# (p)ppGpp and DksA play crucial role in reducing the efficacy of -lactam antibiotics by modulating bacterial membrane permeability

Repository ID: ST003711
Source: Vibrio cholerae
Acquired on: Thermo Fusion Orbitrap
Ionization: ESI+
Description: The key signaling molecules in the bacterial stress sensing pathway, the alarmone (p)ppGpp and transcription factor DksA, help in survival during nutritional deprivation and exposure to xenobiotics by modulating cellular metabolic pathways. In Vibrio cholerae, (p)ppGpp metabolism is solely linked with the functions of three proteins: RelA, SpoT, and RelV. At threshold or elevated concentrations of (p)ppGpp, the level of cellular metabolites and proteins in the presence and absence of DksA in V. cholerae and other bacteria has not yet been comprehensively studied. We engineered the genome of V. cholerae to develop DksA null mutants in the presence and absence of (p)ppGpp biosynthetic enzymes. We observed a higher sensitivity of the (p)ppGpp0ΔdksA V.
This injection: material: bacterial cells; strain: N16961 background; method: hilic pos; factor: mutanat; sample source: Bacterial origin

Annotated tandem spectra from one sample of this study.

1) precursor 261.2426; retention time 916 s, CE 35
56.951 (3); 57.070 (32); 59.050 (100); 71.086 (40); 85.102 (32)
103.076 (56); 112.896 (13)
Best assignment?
Ion C15H33O3+, likely [M+H]+ of C15H32O3; structure open. Confidence 0.97.
Structure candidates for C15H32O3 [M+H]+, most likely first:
1-[2-(2-methoxyethoxy)ethoxy]decane, CCCCCCCCCCOCCOCCOC: 0.45
other: 0.55

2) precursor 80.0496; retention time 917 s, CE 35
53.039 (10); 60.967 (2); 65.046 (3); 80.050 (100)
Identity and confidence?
Composition C5H6N+; not identified further. Confidence 1.00.

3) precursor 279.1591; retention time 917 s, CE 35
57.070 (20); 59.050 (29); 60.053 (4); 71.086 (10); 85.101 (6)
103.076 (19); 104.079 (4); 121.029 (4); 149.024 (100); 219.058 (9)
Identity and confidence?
Composition C16H23O4+; not identified further. Confidence 1.00.
Structure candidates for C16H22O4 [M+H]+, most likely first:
Dibutyl phthalate, CCCCOC(=O)c1ccccc1C(=O)OCCCC: 0.30
Octyl hydrogen phthalate, CCCCCCCCOC(=O)c1ccccc1C(=O)O: 0.08
Diisobutyl phthalate, CC(C)COC(=O)c1ccccc1C(=O)OCC(C)C: 0.06
other: 0.56

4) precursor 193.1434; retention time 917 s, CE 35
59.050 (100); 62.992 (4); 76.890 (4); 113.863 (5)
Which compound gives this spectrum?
Composition C9H21O4+; not identified further. Confidence 0.92.

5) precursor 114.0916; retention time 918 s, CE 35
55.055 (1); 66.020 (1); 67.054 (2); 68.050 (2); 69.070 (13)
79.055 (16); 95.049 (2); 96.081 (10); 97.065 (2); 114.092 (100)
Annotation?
Composition C6H12NO+; not identified further. Confidence 1.00.

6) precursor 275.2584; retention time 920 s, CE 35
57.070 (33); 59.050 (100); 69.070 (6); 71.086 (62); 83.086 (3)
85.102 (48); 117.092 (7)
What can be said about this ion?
Ion C16H35O3+, likely [M+H]+ of C16H34O3; structure open. Confidence 0.99.
Structure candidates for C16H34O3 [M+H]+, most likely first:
1-(1-decoxypropan-2-yloxy)propan-2-ol, CCCCCCCCCCOCC(C)OCC(C)O: 0.11
CC(C)CCCC(C)CCOCC(C)OCC(C)O (in silico): 0.08
other: 0.81

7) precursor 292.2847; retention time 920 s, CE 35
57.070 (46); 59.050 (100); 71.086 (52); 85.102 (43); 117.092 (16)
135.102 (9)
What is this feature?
Ion C16H38NO3+, likely [M+NH4]+ of C16H34O3; structure open. Confidence 0.95.

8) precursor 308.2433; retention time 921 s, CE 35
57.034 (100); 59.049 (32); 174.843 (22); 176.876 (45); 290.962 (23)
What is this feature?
Composition C15H34NO5+; not identified further. Another ion of the same compound would help confirm this. Confidence 0.94.

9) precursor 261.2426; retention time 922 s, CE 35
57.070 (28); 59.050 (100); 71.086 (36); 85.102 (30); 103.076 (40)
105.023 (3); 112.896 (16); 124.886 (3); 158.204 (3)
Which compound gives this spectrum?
Ion C15H33O3+, likely [M+H]+ of C15H32O3; structure open. Confidence 0.97.
Structure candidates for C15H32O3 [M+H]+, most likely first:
1-[2-(2-methoxyethoxy)ethoxy]decane, CCCCCCCCCCOCCOCCOC: 0.45
other: 0.55

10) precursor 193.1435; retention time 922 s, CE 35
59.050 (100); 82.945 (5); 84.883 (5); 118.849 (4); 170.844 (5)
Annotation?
Composition C9H21O4+; not identified further. Confidence 0.96.

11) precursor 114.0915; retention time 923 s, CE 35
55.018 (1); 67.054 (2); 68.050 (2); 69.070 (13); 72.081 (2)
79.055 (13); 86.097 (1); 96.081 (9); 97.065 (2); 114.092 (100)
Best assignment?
Composition C6H12NO+; not identified further. Confidence 1.00.

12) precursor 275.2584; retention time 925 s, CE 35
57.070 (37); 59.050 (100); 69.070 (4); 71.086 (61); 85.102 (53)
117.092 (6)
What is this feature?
Ion C16H35O3+, likely [M+H]+ of C16H34O3; structure open. Confidence 0.99.
Structure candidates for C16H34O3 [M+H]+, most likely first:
1-(1-decoxypropan-2-yloxy)propan-2-ol, CCCCCCCCCCOCC(C)OCC(C)O: 0.11
CC(C)CCCC(C)CCOCC(C)OCC(C)O (in silico): 0.08
other: 0.81

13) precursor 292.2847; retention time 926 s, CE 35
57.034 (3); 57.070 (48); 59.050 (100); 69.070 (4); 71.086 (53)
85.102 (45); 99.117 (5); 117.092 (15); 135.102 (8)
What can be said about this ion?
Ion C16H38NO3+, likely [M+NH4]+ of C16H34O3; structure open. Confidence 0.95.

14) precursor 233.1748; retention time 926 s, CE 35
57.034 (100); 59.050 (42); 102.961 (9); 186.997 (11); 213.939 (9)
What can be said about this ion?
Composition C12H25O4+; not identified further. Confidence 0.95.
Structure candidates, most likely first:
3-[3-(3-prop-2-enoxypropoxy)propoxy]propan-1-ol, C=CCOCCCOCCCOCCCO as [M+H]+: 0.12
Tetrapropylene glycol, CC(O)COC(C)COC(C)COC(C)CO as [M+H-H2O]+: 0.06
other: 0.82

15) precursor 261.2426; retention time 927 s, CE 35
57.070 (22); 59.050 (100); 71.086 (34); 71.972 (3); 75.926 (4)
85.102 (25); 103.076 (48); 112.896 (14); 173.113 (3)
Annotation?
Ion C15H33O3+, likely [M+H]+ of C15H32O3; structure open. Confidence 0.97.
Structure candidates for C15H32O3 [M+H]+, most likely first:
1-[2-(2-methoxyethoxy)ethoxy]decane, CCCCCCCCCCOCCOCCOC: 0.45
other: 0.55

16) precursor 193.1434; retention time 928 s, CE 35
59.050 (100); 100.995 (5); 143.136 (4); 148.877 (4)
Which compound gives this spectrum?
Composition C9H21O4+; not identified further. Confidence 0.97.

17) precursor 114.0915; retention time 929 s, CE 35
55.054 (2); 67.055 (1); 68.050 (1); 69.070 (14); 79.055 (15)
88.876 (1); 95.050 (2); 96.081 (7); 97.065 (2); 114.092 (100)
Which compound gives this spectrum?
Composition C6H12NO+; not identified further. Confidence 1.00.

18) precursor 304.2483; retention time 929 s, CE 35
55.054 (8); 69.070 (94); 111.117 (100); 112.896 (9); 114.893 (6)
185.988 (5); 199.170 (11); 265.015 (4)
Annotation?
[M+NH4]+ of C16H30O4: 2,2,4-Trimethyl-1,3-pentadienol diisobutyrate, CC(C)C(=O)OCC(C)(C)C(OC(=O)C(C)C)C(C)C. Confidence 0.91.
Structure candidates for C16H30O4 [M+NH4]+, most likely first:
2,2,4-Trimethyl-1,3-pentadienol diisobutyrate, CC(C)C(=O)OCC(C)(C)C(OC(=O)C(C)C)C(C)C: 0.91
other: 0.09

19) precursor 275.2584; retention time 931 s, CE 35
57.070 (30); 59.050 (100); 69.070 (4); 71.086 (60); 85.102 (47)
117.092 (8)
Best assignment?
Ion C16H35O3+, likely [M+H]+ of C16H34O3; structure open. Confidence 0.99.
Structure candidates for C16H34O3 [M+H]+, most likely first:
1-(1-decoxypropan-2-yloxy)propan-2-ol, CCCCCCCCCCOCC(C)OCC(C)O: 0.11
CC(C)CCCC(C)CCOCC(C)OCC(C)O (in silico): 0.08
other: 0.81

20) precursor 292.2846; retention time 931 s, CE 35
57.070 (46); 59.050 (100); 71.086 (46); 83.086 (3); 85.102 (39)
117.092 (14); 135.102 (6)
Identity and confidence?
Ion C16H38NO3+, likely [M+NH4]+ of C16H34O3; structure open. Confidence 0.95.
